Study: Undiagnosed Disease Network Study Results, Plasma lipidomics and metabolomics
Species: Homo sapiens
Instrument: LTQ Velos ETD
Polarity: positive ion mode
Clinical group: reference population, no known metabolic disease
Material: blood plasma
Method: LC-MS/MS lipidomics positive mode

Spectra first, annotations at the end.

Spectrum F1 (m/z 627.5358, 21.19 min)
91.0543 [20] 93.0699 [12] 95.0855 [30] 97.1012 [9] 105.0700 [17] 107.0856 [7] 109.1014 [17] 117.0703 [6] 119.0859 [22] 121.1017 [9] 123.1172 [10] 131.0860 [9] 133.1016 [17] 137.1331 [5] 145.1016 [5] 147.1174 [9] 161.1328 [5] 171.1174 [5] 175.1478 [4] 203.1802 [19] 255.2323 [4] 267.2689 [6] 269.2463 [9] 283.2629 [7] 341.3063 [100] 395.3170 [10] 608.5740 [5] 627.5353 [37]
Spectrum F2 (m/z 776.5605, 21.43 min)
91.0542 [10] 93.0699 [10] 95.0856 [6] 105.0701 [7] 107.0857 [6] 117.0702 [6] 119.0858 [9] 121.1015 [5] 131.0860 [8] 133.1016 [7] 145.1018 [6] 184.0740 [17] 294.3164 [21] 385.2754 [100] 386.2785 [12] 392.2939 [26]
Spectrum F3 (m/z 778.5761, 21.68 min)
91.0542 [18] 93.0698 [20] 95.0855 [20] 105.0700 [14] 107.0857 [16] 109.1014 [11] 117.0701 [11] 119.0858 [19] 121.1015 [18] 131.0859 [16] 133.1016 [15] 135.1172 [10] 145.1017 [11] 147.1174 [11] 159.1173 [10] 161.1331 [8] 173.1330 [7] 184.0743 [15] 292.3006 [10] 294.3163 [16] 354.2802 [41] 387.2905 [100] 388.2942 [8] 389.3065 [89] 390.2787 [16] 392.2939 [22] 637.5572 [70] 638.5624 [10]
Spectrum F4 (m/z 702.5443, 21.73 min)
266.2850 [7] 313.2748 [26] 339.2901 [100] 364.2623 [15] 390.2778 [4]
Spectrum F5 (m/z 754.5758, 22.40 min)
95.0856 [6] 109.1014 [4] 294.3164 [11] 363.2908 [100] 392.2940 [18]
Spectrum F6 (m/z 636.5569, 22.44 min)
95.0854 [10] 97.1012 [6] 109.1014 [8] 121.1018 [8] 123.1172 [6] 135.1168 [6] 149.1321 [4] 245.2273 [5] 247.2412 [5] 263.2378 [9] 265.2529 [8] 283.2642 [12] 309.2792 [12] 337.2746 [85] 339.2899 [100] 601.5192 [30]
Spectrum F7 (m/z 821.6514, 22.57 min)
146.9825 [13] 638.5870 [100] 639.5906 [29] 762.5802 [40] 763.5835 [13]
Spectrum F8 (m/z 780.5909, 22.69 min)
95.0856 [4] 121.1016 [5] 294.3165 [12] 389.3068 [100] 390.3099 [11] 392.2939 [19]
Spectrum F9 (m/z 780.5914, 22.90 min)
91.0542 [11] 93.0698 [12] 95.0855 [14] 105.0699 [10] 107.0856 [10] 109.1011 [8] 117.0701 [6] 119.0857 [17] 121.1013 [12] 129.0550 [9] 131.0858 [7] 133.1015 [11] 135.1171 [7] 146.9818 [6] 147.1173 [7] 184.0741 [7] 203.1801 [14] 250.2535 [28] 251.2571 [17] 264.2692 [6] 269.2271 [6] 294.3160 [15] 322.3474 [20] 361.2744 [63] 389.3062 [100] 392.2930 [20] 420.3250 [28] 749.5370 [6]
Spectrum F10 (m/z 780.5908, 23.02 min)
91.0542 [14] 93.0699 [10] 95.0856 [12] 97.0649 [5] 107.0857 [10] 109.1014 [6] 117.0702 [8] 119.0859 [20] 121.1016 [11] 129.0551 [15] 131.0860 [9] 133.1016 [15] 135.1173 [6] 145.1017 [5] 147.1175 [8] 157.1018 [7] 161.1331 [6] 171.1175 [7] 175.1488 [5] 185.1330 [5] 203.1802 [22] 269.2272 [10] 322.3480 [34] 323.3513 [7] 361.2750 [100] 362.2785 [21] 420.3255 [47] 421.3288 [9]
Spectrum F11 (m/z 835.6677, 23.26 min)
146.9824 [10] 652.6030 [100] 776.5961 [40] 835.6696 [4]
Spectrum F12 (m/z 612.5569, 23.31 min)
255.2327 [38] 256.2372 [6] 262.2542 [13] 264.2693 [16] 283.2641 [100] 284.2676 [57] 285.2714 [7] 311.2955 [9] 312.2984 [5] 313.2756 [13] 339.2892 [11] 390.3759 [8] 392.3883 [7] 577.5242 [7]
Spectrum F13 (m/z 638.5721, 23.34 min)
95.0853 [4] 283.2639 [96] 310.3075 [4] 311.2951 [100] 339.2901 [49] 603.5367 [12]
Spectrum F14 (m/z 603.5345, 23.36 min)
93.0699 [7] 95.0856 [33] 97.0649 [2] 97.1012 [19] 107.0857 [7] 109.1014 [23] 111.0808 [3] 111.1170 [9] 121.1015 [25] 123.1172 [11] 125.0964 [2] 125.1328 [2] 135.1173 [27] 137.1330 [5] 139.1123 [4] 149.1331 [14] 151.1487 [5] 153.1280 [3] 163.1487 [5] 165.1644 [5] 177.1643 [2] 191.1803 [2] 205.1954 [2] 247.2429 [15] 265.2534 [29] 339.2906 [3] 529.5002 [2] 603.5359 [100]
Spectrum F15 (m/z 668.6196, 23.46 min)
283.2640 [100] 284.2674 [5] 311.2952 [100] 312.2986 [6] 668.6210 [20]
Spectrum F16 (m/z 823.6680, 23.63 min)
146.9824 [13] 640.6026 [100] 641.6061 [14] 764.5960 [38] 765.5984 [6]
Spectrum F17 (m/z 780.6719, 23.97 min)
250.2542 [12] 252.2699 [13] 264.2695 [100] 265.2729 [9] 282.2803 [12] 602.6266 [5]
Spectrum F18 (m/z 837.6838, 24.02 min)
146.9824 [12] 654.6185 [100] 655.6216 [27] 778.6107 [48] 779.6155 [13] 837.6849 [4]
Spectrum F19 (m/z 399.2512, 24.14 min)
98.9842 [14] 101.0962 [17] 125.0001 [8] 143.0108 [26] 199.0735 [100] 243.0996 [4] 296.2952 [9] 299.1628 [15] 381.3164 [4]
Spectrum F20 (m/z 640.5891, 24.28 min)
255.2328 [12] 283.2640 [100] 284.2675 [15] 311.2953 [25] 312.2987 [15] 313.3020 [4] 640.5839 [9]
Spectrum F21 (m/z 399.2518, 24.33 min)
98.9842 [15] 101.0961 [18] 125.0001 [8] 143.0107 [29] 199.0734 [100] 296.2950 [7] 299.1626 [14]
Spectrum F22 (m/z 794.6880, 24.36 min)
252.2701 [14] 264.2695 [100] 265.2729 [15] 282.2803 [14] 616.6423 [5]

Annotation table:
F1 (627.5358): Ion C41H71O4+, likely [M+H-H2O]+ of C41H72O5; structure open.
Peak formulas, by exact mass: m/z 91.0543 C7H7+; m/z 93.0699 C7H9+; m/z 95.0855 C7H11+; m/z 97.1012 C7H13+; m/z 105.0700 C8H9+; m/z 107.0856 C8H11+; m/z 109.1014 C8H13+; m/z 117.0703 C9H9+; m/z 119.0859 C9H11+; m/z 121.1017 C9H13+; m/z 123.1172 C9H15+; m/z 131.0860 C10H11+; m/z 133.1016 C10H13+; m/z 137.1331 C10H17+; m/z 145.1016 C11H13+; m/z 147.1174 C11H15+; m/z 161.1328 C12H17+; m/z 171.1174 C13H15+; m/z 175.1478 C13H19+; m/z 203.1802 C15H23+; m/z 255.2323 C16H31O2+; m/z 267.2689 C18H35O+; m/z 283.2629 C18H35O2+; m/z 341.3063 C21H41O3+; m/z 395.3170 C24H43O4+; m/z 627.5353 precursor
F2 (776.5605): Ion formula C45H79NO7P+; adduct and structure open.
Peak formulas, by exact mass: m/z 91.0542 C7H7+; m/z 93.0699 C7H9+; m/z 95.0856 C7H11+; m/z 105.0701 C8H9+; m/z 107.0857 C8H11+; m/z 117.0702 C9H9+; m/z 119.0858 C9H11+; m/z 121.1015 C9H13+; m/z 131.0860 C10H11+; m/z 133.1016 C10H13+; m/z 145.1018 C11H13+; m/z 184.0740 C5H15NO4P+; m/z 294.3164 C20H40N+; m/z 385.2754 C25H37O3+; m/z 392.2939 C20H43NO4P+
F3 (778.5761): Ion formula C45H81NO7P+; adduct and structure open. Class: Glycerophospholipids.
Peak formulas, by exact mass: m/z 91.0542 C7H7+; m/z 93.0698 C7H9+; m/z 95.0855 C7H11+; m/z 105.0700 C8H9+; m/z 107.0857 C8H11+; m/z 109.1014 C8H13+; m/z 117.0701 C9H9+; m/z 119.0858 C9H11+; m/z 121.1015 C9H13+; m/z 131.0859 C10H11+; m/z 133.1016 C10H13+; m/z 135.1172 C10H15+; m/z 145.1017 C11H13+; m/z 147.1174 C11H15+; m/z 159.1173 C12H15+; m/z 161.1331 C12H17+; m/z 173.1330 C13H17+; m/z 184.0743 C5H15NO4P+; m/z 292.3006 C20H38N+; m/z 294.3163 C20H40N+; m/z 354.2802 C24H36NO+; m/z 387.2905 C25H39O3+; m/z 389.3065 C25H41O3+; m/z 392.2939 C20H43NO4P+; m/z 637.5572 C43H73O3+
F4 (702.5443): Ion C39H77NO7P+, likely [M+H]+ of C39H76NO7P; structure open.
Peak formulas, by exact mass: m/z 266.2850 C18H36N+; m/z 313.2748 C19H37O3+; m/z 339.2901 C21H39O3+; m/z 364.2623 C18H39NO4P+; m/z 390.2778 C20H41NO4P+
F5 (754.5758): Ion formula C43H81NO7P+; adduct and structure open. Class: Glycerophospholipids.
Peak formulas, by exact mass: m/z 95.0856 C7H11+; m/z 109.1014 C8H13+; m/z 294.3164 C20H40N+; m/z 363.2908 C23H39O3+; m/z 392.2940 C20H43NO4P+
F6 (636.5569): DG 18:1_18:2, C39H70O5, [M+NH4]+; diacylglycerol by its class-specific fragments. Chain lengths come from the fragments; sn-positions and double-bond positions are open.
Peak formulas, by exact mass: m/z 95.0854 C7H11+; m/z 97.1012 C7H13+; m/z 109.1014 C8H13+; m/z 121.1018 C9H13+; m/z 123.1172 C9H15+; m/z 135.1168 C10H15+; m/z 149.1321 C11H17+; m/z 245.2273 C18H29+; m/z 263.2378 C18H31O+; m/z 265.2529 C18H33O+; m/z 283.2642 C18H35O2+; m/z 309.2792 C20H37O2+; m/z 337.2746 C21H37O3+; m/z 339.2899 C21H39O3+; m/z 601.5192 C39H69O4+ (loss of H2O + NH3)
F7 (821.6514): Ion C46H91N2NaO6P+, likely [M+Na]+ of C46H91N2O6P; structure open.
Peak formulas, by exact mass: m/z 146.9825 C2H5NaO4P+; m/z 762.5802 C43H82NNaO6P+ (loss of C3H9N)
F8 (780.5909): Ion formula C45H83NO7P+; adduct and structure open.
Peak formulas, by exact mass: m/z 95.0856 C7H11+; m/z 121.1016 C9H13+; m/z 294.3165 C20H40N+; m/z 389.3068 C25H41O3+; m/z 392.2939 C20H43NO4P+
F9 (780.5914): Ion formula C45H83NO7P+; adduct and structure open.
Peak formulas, by exact mass: m/z 91.0542 C7H7+; m/z 93.0698 C7H9+; m/z 95.0855 C7H11+; m/z 105.0699 C8H9+; m/z 107.0856 C8H11+; m/z 109.1011 C8H13+; m/z 117.0701 C9H9+; m/z 119.0857 C9H11+; m/z 121.1013 C9H13+; m/z 129.0550 C6H9O3+; m/z 131.0858 C10H11+; m/z 133.1015 C10H13+; m/z 135.1171 C10H15+; m/z 147.1173 C11H15+; m/z 184.0741 C5H15NO4P+; m/z 203.1801 C15H23+; m/z 250.2535 C17H32N+; m/z 264.2692 C18H34N+; m/z 269.2271 C20H29+; m/z 294.3160 C20H40N+; m/z 322.3474 C22H44N+; m/z 361.2744 C23H37O3+; m/z 389.3062 C25H41O3+; m/z 392.2930 C20H43NO4P+; m/z 420.3250 C22H47NO4P+
F10 (780.5908): Ion formula C45H83NO7P+; adduct and structure open.
Peak formulas, by exact mass: m/z 91.0542 C7H7+; m/z 93.0699 C7H9+; m/z 95.0856 C7H11+; m/z 97.0649 C6H9O+; m/z 107.0857 C8H11+; m/z 109.1014 C8H13+; m/z 117.0702 C9H9+; m/z 119.0859 C9H11+; m/z 121.1016 C9H13+; m/z 129.0551 C6H9O3+; m/z 131.0860 C10H11+; m/z 133.1016 C10H13+; m/z 135.1173 C10H15+; m/z 145.1017 C11H13+; m/z 147.1175 C11H15+; m/z 157.1018 C12H13+; m/z 161.1331 C12H17+; m/z 171.1175 C13H15+; m/z 175.1488 C13H19+; m/z 185.1330 C14H17+; m/z 203.1802 C15H23+; m/z 269.2272 C20H29+; m/z 322.3480 C22H44N+; m/z 361.2750 C23H37O3+
F11 (835.6677): [M+Na]+ of SM 42:2;O2, C47H93N2O6P.
Peak formulas, by exact mass: m/z 146.9824 C2H5NaO4P+; m/z 776.5961 C44H84NNaO6P+ (loss of C3H9N); m/z 835.6696 precursor
F12 (612.5569): Ion formula probably C37H74NO5+.
Peak formulas, by exact mass: m/z 255.2327 C16H31O2+; m/z 262.2542 C18H32N+; m/z 264.2693 C18H34N+; m/z 283.2641 C18H35O2+; m/z 311.2955 C20H39O2+; m/z 313.2756 C19H37O3+; m/z 339.2892 C21H39O3+; m/z 392.3883 C26H50NO+
F13 (638.5721): [M+NH4]+ of DG 18:1_18:1, C39H72O5 (rule-based lipid annotation).
Peak formulas, by exact mass: m/z 95.0853 C7H11+; m/z 283.2639 C18H35O2+; m/z 311.2951 C20H39O2+; m/z 339.2901 C21H39O3+; m/z 603.5367 C39H71O4+ (loss of H2O + NH3)
F14 (603.5345): Ion C39H71O4+, likely [M+H-H2O]+ of C39H72O5; structure open.
Peak formulas, by exact mass: m/z 93.0699 C7H9+; m/z 95.0856 C7H11+; m/z 97.0649 C6H9O+; m/z 97.1012 C7H13+; m/z 107.0857 C8H11+; m/z 109.1014 C8H13+; m/z 111.0808 C7H11O+; m/z 111.1170 C8H15+; m/z 121.1015 C9H13+; m/z 123.1172 C9H15+; m/z 125.0964 C8H13O+; m/z 125.1328 C9H17+; m/z 135.1173 C10H15+; m/z 137.1330 C10H17+; m/z 139.1123 C9H15O+; m/z 149.1331 C11H17+; m/z 151.1487 C11H19+; m/z 153.1280 C10H17O+; m/z 163.1487 C12H19+; m/z 165.1644 C12H21+; m/z 177.1643 C13H21+; m/z 191.1803 C14H23+; m/z 205.1954 C15H25+; m/z 247.2429 C18H31+; m/z 265.2534 C18H33O+; m/z 339.2906 C21H39O3+; m/z 529.5002 C36H65O2+ (loss of C3H6O2); m/z 603.5359 precursor
F15 (668.6196): Ion formula probably C41H82NO5+.
Peak formulas, by exact mass: m/z 283.2640 C18H35O2+; m/z 311.2952 C20H39O2+; m/z 668.6210 precursor
F16 (823.6680): Ion C46H93N2NaO6P+, likely [M+Na]+ of C46H93N2O6P; structure open.
Peak formulas, by exact mass: m/z 146.9824 C2H5NaO4P+; m/z 764.5960 C43H84NNaO6P+ (loss of C3H9N)
F17 (780.6719): Ion C47H90NO7+, likely [M+H-H2O]+ of C47H91NO8; structure open.
Peak formulas, by exact mass: m/z 250.2542 C17H32N+; m/z 252.2699 C17H34N+; m/z 264.2695 C18H34N+; m/z 282.2803 C18H36NO+; m/z 602.6266 C41H80NO+
F18 (837.6838): Ion C47H95N2NaO6P+, likely [M+Na]+ of C47H95N2O6P; structure open.
Peak formulas, by exact mass: m/z 146.9824 C2H5NaO4P+; m/z 778.6107 C44H86NNaO6P+ (loss of C3H9N); m/z 837.6849 precursor
F19 (399.2512): Formula C18H39O7P, ion [M+H]+. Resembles Tri(butoxyethyl)phosphate (C(CCC)OCCOP(=O)(OCCOCCCC)OCCOCCCC) but not peak for peak; possibly an isomer.
Peak formulas, by exact mass: m/z 125.0001 C2H6O4P+; m/z 143.0108 C2H8O5P+; m/z 199.0735 C6H16O5P+; m/z 243.0996 C8H20O6P+; m/z 299.1628 C12H28O6P+
F20 (640.5891): Ion formula probably C39H78NO5+.
Peak formulas, by exact mass: m/z 255.2328 C16H31O2+; m/z 283.2640 C18H35O2+; m/z 311.2953 C20H39O2+; m/z 640.5839 precursor
F21 (399.2518): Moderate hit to Tri(butoxyethyl)phosphate, CCCCOCCOP(=O)(OCCOCCCC)OCCOCCCC; C18H39O7P as [M+H]+. The formula is firmer than the structure.
Peak formulas, by exact mass: m/z 125.0001 C2H6O4P+; m/z 143.0107 C2H8O5P+; m/z 199.0734 C6H16O5P+; m/z 299.1626 C12H28O6P+
F22 (794.6880): Ion C48H92NO7+, likely [M+H-H2O]+ of C48H93NO8; structure open.
Peak formulas, by exact mass: m/z 252.2701 C17H34N+; m/z 264.2695 C18H34N+; m/z 282.2803 C18H36NO+; m/z 616.6423 C42H82NO+
